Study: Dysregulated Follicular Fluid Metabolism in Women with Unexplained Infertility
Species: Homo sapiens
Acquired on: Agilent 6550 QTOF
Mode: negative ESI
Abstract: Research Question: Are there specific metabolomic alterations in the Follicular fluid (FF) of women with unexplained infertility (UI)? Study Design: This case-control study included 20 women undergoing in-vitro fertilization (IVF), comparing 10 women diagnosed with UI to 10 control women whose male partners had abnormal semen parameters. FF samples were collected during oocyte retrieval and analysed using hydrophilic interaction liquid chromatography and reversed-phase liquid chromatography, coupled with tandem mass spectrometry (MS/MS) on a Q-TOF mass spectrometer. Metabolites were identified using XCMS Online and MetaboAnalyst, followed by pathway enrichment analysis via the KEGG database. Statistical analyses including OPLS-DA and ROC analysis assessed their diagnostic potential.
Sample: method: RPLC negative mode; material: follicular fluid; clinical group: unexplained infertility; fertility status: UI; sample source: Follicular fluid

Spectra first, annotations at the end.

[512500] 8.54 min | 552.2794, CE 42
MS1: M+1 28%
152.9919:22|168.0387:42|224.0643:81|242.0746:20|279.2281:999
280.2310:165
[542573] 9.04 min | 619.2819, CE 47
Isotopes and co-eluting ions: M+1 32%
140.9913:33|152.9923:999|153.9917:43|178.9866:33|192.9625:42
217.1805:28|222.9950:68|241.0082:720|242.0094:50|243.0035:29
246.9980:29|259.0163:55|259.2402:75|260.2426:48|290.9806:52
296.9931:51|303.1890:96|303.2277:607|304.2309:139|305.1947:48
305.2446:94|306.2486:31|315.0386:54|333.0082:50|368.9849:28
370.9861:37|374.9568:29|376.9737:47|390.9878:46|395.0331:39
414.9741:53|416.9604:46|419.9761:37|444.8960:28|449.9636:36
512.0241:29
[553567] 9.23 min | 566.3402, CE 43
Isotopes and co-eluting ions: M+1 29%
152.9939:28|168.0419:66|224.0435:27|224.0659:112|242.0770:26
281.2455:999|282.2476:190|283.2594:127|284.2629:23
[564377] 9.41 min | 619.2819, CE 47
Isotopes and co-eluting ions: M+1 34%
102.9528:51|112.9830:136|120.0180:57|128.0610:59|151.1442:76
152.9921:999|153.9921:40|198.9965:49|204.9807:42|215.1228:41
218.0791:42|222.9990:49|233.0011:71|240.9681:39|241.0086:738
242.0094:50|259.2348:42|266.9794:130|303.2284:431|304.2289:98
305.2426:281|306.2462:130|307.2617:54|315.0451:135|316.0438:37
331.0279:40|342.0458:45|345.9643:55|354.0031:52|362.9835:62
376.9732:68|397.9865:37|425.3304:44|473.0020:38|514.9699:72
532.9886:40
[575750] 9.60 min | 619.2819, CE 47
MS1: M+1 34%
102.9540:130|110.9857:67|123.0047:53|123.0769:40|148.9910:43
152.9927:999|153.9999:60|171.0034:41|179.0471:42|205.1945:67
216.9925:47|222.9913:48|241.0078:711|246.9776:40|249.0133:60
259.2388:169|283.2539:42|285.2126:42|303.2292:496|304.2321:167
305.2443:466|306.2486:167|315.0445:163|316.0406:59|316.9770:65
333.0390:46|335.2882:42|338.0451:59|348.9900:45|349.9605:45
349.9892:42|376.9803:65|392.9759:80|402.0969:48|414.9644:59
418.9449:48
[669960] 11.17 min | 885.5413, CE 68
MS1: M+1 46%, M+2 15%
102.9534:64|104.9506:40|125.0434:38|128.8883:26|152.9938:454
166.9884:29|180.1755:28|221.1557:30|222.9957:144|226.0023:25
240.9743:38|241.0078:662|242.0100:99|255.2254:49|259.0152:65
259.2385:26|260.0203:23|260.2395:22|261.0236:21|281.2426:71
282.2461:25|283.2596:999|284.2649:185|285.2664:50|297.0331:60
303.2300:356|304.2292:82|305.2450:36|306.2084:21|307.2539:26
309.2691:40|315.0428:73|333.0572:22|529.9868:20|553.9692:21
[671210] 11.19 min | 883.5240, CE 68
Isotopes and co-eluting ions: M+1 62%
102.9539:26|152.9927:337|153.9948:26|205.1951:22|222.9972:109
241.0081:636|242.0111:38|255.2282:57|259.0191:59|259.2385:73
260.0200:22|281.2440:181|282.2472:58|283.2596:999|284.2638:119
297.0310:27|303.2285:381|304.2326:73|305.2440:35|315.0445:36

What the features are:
512500 (552.2794): Composition C24H49ClNNaO7P-; not identified further. This ion alone may not settle the call.
Fragment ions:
  279.2281: C16H32NaO2-
  224.0643: C5H16NNaO5P-
542573 (619.2819): Lipid: LPI 20:4 (C29H49O12P, [M-H]-).
Fragment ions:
  315.0386: C16H12O5P-
  305.2446: C20H33O2-
  305.1947: C15H29O6-
  259.2402: C19H31-
553567 (566.3402): [M+HCOO]- of LPC 18:1, C26H52NO7P.
Fragment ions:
  281.2455: C18H33O2-
  224.0659: C11H12O5-•
564377 (619.2819): lysophosphatidylinositol; LPI 20:4; C29H49O12P; [M-H]-.
Fragment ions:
  315.0451: C9H16O10P-
  307.2617: C20H35O2-
  241.0086: C6H10O8P-
  222.9990: C6H8O7P-
575750 (619.2819): Lipid: LPI 20:4 (C29H49O12P, [M-H]-).
Fragment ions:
  315.0445: C9H16O10P-
  305.2443: C20H33O2-
  303.2292: C20H31O2-
  205.1945: C15H25-
  179.0471: C6H12O4P-
669960 (885.5413): PI 18:0_20:4, C47H83O13P, [M-H]-; phosphatidylinositol by its class-specific fragments.
Fragment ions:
  303.2300: C20H31O2-
  259.0152: C13H8O4P-
  152.9938: C3H6O5P-
671210 (883.5240): PI 18:1_20:4, C47H81O13P, [M-H]-; phosphatidylinositol by its class-specific fragments.
Fragment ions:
  259.0191: C6H12O9P-
